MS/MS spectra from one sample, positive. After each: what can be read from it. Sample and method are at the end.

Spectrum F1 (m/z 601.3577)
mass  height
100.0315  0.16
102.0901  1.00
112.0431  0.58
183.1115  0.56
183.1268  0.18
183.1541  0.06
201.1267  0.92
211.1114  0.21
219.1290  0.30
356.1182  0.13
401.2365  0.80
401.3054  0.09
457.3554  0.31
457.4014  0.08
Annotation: [M+H]+ of C27H48N6O9: deferrioxamine E, O=C1CCC(O)=NCCCCCN(O)C(=O)CCC(O)=NCCCCCN(O)C(=O)CCC(O)=NCCCCCN1O. Confidence 0.91. Retention time: 2.0 min.
Peak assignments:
183.1115 = C9H15N2O2+
201.1267 = C14H17O+
211.1114 = C15H15O+
356.1182 = C13H18N5O7+
Possible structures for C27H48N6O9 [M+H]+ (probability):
deferrioxamine E, O=C1CCC(O)=NCCCCCN(O)C(=O)CCC(O)=NCCCCCN(O)C(=O)CCC(O)=NCCCCCN1O (91%)
not listed (9%)

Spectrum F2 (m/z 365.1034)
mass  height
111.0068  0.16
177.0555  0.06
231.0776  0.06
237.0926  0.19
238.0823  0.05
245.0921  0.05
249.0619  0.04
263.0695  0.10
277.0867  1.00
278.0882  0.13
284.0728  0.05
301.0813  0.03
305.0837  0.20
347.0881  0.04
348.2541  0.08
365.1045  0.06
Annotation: Composition C21H17O6+; not identified further. Confidence 0.91. Retention time: 2.9 min.
Peak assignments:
111.0068 = C5H3O3+
177.0555 = C10H9O3+ (C11H8O3 lost)
263.0695 = C17H11O3+ (C4H6O3 lost)
277.0867 = C18H13O3+ (C3H4O3 lost)
365.1045 = C21H17O6+ precursor
Possible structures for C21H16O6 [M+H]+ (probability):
CC(=O)OCc1coc2c1C(=O)C(=O)c1c-2ccc2c1C=CC(=O)C2(C)C (11%)
not listed (89%)

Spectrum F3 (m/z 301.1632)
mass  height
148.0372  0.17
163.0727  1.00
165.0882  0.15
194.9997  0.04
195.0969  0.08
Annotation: Ion C11H21N6O4+, likely [M+H]+ of C11H20N6O4; structure open. Confidence 0.90. Retention time: 2.1 min.
Peak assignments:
148.0372 = C6H4N4O+•
163.0727 = C6H7N6+ (C5H14O4 lost)
165.0882 = C6H9N6+ (C5H12O4 lost)
Possible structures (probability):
COCNc1nc(N(CO)COC)nc(N(CO)COC)n1 as [M+H-H2O]+ (18%)
COCNc1nc(NC(C)=O)nc(N(COC)COC)n1 as [M+H]+ (7%)
COCN(CO)c1nc(NCO)nc(N(COC)COC)n1 as [M+H-H2O]+ (6%)
COCNc1nc(N(C)COC)nc(N(C=O)COC)n1 as [M+H]+ (4%)
not listed (65%)

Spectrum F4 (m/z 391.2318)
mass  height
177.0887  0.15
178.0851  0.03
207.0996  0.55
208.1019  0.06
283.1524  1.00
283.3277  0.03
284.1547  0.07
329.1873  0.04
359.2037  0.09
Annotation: Hexa(methoxymethyl)melamine, C15H30N6O6, [M+H]+, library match (level 2). SMILES COCN(COC)c1nc(N(COC)COC)nc(N(COC)COC)n1. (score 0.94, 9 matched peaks). Retention time: 2.7 min.
Peak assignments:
177.0887 = C7H9N6+
178.0851 = C10H12NO2+
283.1524 = C13H21N3O4+•
359.2037 = C14H27N6O5+ (CH4O lost)

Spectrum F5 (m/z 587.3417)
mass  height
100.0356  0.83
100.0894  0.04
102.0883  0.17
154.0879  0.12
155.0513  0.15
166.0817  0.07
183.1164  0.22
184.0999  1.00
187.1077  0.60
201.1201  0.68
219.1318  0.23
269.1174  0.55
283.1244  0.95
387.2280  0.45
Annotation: [M+H]+ of C26H46N6O9: desmethylenylnocardamine, O=C1CCC(=O)N(O)CCCCCNC(=O)CCC(=O)N(O)CCCCNC(=O)CCC(=O)N(O)CCCCCN1. Confidence 0.95. Retention time: 1.9 min.
Peak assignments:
166.0817 = C4H12N3O4+
183.1164 = C14H15+
184.0999 = C12H12N2+•
187.1077 = C8H15N2O3+
269.1174 = C17H17O3+
Possible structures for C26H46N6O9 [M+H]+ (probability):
desmethylenylnocardamine, O=C1CCC(=O)N(O)CCCCCNC(=O)CCC(=O)N(O)CCCCNC(=O)CCC(=O)N(O)CCCCCN1 (95%)
not listed (5%)

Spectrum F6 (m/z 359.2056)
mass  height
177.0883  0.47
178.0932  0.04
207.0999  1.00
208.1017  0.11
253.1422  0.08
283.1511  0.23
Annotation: Composition C14H27N6O5+; not identified further. Likely class: Organonitrogen compounds. Confidence 0.97. Retention time: 2.8 min.
Peak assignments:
177.0883 = C7H9N6+ (C7H18O5 lost)
283.1511 = C11H19N6O3+ (C3H8O2 lost)
Possible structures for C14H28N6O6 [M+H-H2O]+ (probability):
COCN(CO)c1nc(N(COC)COC)nc(N(COC)COC)n1 (30%)
not listed (70%)

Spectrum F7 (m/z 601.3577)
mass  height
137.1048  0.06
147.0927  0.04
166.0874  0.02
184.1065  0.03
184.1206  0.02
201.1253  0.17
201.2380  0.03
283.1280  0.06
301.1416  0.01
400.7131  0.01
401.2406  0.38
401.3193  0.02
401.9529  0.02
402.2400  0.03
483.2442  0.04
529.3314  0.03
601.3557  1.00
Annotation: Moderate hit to deferrioxamine E, C1(=O)CCC(=O)NCCCCCN(O)C(=O)CCC(=O)NCCCCCN(O)C(=O)CCC(=O)NCCCCCN1O; C27H48N6O9 as [M+H]+. The formula is firmer than the structure. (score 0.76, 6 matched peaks). Retention time: 1.9 min.
Peak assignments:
201.1253 = C12H15N3+•
401.2406 = C18H33N4O6+
483.2442 = C22H35N4O8+ (C5H14N2O lost)
601.3557 = C27H49N6O9+ precursor

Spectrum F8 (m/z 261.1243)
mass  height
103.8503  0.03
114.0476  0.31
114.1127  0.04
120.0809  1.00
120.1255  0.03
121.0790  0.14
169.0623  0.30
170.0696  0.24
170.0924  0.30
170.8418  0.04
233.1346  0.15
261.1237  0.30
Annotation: Ion C14H17N2O3+, likely [M+H]+ of C14H16N2O3; structure open. Confidence 0.92. Retention time: 1.8 min.
Peak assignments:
120.0809 = C8H10N+ (C6H7NO3 lost)
170.0696 = C7H10N2O3+•
261.1237 = C14H17N2O3+ precursor
Possible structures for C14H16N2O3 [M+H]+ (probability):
cyclo(Phe-4-Hyp), O=C1C(Cc2ccccc2)N=C(O)C2CC(O)CN12 (11%)
cyclo(-L-Phe-D-6-Hyp), O=C1C(Cc2ccccc2)N=C(O)C2(O)CCCN12 (5%)
not listed (84%)

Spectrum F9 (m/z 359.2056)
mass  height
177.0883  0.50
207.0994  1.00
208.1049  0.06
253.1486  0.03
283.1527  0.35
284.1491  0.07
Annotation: Composition C14H27N6O5+; not identified further. Likely class: Organonitrogen compounds. Confidence 0.97. Retention time: 2.7 min.
Peak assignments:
177.0883 = C7H9N6+ (C7H18O5 lost)
207.0994 = C10H13N3O2+•
Possible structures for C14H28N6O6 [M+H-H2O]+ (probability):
COCN(CO)c1nc(N(COC)COC)nc(N(COC)COC)n1 (30%)
not listed (70%)

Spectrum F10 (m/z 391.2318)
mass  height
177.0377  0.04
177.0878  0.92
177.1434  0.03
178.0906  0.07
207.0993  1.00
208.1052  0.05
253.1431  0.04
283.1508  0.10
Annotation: Putatively Hexa(methoxymethyl)melamine (C15H30N6O6, [M+H]+): O(C)CN(COC)c1nc(N(COC)COC)nc(N(COC)COC)n1. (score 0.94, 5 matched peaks). Retention time: 2.7 min.
Peak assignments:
207.0993 = C8H11N6O+ (C7H20O5 lost)
283.1508 = C13H21N3O4+•

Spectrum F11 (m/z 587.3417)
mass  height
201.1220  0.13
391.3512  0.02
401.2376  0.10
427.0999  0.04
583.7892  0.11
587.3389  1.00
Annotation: [M+H]+ of C26H46N6O9: desmethylenylnocardamine, O=C1CCC(=O)N(O)CCCCCNC(=O)CCC(=O)N(O)CCCCNC(=O)CCC(=O)N(O)CCCCCN1. Confidence 0.90. Retention time: 1.9 min.
Peak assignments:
201.1220 = C9H17N2O3+
587.3389 = C26H47N6O9+ precursor
Possible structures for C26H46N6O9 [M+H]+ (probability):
desmethylenylnocardamine, O=C1CCC(=O)N(O)CCCCCNC(=O)CCC(=O)N(O)CCCCNC(=O)CCC(=O)N(O)CCCCCN1 (90%)
not listed (10%)

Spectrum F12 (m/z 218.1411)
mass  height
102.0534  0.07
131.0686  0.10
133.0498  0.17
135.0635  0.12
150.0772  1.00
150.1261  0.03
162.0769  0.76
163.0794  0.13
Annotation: Ion C11H16N5+, likely [M+H]+ of C11H15N5; structure open. Confidence 0.96. Retention time: 2.0 min.
Peak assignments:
133.0498 = C6H5N4+ (C5H11N lost)
150.0772 = C6H8N5+ (C5H8 lost)
162.0769 = C7H8N5+ (C4H8 lost)
Possible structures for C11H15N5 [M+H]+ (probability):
9-methyl-N-(3-methylbut-2-enyl)purin-6-amine, CC(C)=CCNc1ncnc2c1ncn2C (50%)
CC(C)=CCNc1ncnc2c1cnn2C (7%)
7-methyl-N-(3-methylbut-2-enyl)purin-6-amine, CC(C)=CCNc1ncnc2ncn(C)c12 (7%)
not listed (36%)

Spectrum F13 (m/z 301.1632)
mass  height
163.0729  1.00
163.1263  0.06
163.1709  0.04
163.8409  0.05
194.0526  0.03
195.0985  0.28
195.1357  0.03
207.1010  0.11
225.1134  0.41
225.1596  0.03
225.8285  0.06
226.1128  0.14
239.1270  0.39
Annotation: Ion C11H21N6O4+, likely [M+H]+ of C11H20N6O4; structure open. Confidence 0.90. Retention time: 2.1 min.
Peak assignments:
163.0729 = C6H7N6+ (C5H14O4 lost)
195.0985 = C7H11N6O+ (C4H10O3 lost)
207.1010 = C10H13N3O2+•
Possible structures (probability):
COCNc1nc(N(CO)COC)nc(N(CO)COC)n1 as [M+H-H2O]+ (18%)
COCNc1nc(NC(C)=O)nc(N(COC)COC)n1 as [M+H]+ (7%)
COCN(CO)c1nc(NCO)nc(N(COC)COC)n1 as [M+H-H2O]+ (6%)
COCNc1nc(N(C)COC)nc(N(C=O)COC)n1 as [M+H]+ (4%)
not listed (65%)

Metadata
Organism: Salinispora mooreana
MS platform: 6520 Quadrupole Time-of-Flight LC/MS
Time: day 7
Extract: ethyl acetate
Setting: isolation site: Fiji
Strain: CNT_150
Medium: A1 medium
Study: Salinispora chemotyping project
Repository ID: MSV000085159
